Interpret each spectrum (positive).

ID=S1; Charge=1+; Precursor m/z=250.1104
70.9209/3
130.0493/22 (C5H8NO3+)
143.0244/5
164.0373/13 (C5H10NO3S+ (loss of C5H10O))
193.0561/4
193.0854/3
193.1423/5
193.2238/4
208.1001/3
232.0995/100 (C10H18NO3S+ (loss of H2O))
Result: Ion C10H20NO4S+, likely [M+H]+ of C10H19NO4S; structure open. RT = 5.0 min

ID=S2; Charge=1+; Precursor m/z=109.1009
54.0659/8
54.0688/8
54.0749/14
54.0775/25
54.0805/23
54.0835/14
67.0538/100 (C5H7+ (loss of C3H6))
70.9212/10
81.0334/9
81.0694/55 (C6H9+ (loss of C2H4))
Result: The ion is C8H13+. RT = 5.2 min

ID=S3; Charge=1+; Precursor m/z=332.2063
97.1009/6 (C7H13+)
125.0957/25 (C8H13O+)
143.0324/3
143.1061/8 (C8H15O2+)
153.0905/10 (C9H13O2+)
171.1011/100 (C9H15O3+)
189.1115/10 (C9H17O4+)
193.0978/3
255.1224/22 (C13H19O5+ (loss of C3H11NO))
273.1328/34 (C13H21O6+ (loss of C3H9N))
Result: The ion is C16H30NO6+. RT = 5.3 min

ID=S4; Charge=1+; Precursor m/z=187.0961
54.0746/8
54.0772/10
97.0643/20 (C6H9O+ (loss of C3H6O3))
137.0959/9
141.0905/87 (C8H13O2+ (loss of CH2O2))
155.1061/45
157.1219/11
169.0853/100 (C9H13O3+ (loss of H2O))
169.1221/10
187.0958/67 (C9H15O4+ precursor)
Result: Ion C9H15O4+, likely [M+H]+ of C9H14O4; structure open. RT = 5.3 min

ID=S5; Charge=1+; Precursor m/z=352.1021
130.0644/20 (C9H8N+)
176.0703/100 (C10H10NO2+)
193.0027/11
193.0643/12 (C14H9O+)
193.2370/11
218.0807/87 (C12H12NO3+)
270.2081/14
282.1598/16
334.0916/85 (C16H16NO7+ (loss of H2O))
341.3246/39
Result: Ion C16H18NO8+, likely [M+H]+ of C16H17NO8; structure open. RT = 5.6 min.
Ranked candidates for C16H17NO8 [M+H]+: O=C(O)Cc1cn(C2OC(C(=O)O)C(O)C(O)C2O)c2ccccc12 (in silico) (17%); none of these (83%)

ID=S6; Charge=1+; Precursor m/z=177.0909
54.0812/4
54.0837/3
107.0487/47 (C7H7O+ (loss of C4H6O))
121.1005/5 (C9H13+ (loss of C2O2))
131.0850/6 (C10H11+ (loss of CH2O2))
133.0643/100 (C9H9O+ (loss of C2H4O))
145.0279/12
149.0957/46 (C10H13O+ (loss of CO))
159.0800/26 (C11H11O+ (loss of H2O))
159.1160/4
Result: The ion is C11H13O2+. RT = 6.0 min

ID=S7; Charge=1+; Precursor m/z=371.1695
121.1008/3
149.1322/100 (C11H17+)
159.1165/5 (C12H15+)
167.1428/5 (C11H19O+)
177.1269/21 (C12H17O+)
195.1375/43 (C12H19O2+)
213.1480/16 (C12H21O3+)
341.3661/5
353.1583/13 (C18H25O7+ (loss of H2O))
355.0690/11
Result: Ion C18H27O8+, likely [M+H]+ of C18H26O8; structure open. RT = 6.4 min

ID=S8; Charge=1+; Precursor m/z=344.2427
81.0697/25 (C6H9+)
123.1164/100 (C9H15+)
141.1271/69 (C9H17O+)
143.0277/16
183.1373/16 (C11H19O2+)
192.9550/12
192.9742/14
262.7384/15
285.1690/74 (C15H25O5+ (loss of C3H9N))
341.2813/50
Result: The ion is C18H34NO5+. RT = 7.6 min

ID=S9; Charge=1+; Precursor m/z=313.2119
129.0654/15 (C5H9N2O2+)
130.0494/30 (C5H8NO3+)
143.0323/6
147.0757/13 (C5H11N2O3+)
167.1426/16 (C11H19O+)
184.1693/10 (C11H22NO+)
267.2063/6 (C15H27N2O2+ (loss of CH2O2))
268.1904/25 (C15H26NO3+ (loss of CH3NO))
295.2007/9 (C16H27N2O3+ (loss of H2O))
296.1852/100 (C16H26NO4+ (loss of NH3))
Result: Ion C16H29N2O4+, likely [M+H]+ of C16H28N2O4; structure open. Likely class: Carboxylic acids and derivatives. RT = 8.9 min

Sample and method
Source: Homo sapiens
MS platform: LTQ Orbitrap
Study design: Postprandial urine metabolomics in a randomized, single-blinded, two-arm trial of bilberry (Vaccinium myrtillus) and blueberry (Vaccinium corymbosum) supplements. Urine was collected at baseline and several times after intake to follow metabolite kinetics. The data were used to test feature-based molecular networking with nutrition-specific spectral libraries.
Material: urine
Time: 24 h
Method: positive ionization, DDA, LTQ Orbitrap
Treatment: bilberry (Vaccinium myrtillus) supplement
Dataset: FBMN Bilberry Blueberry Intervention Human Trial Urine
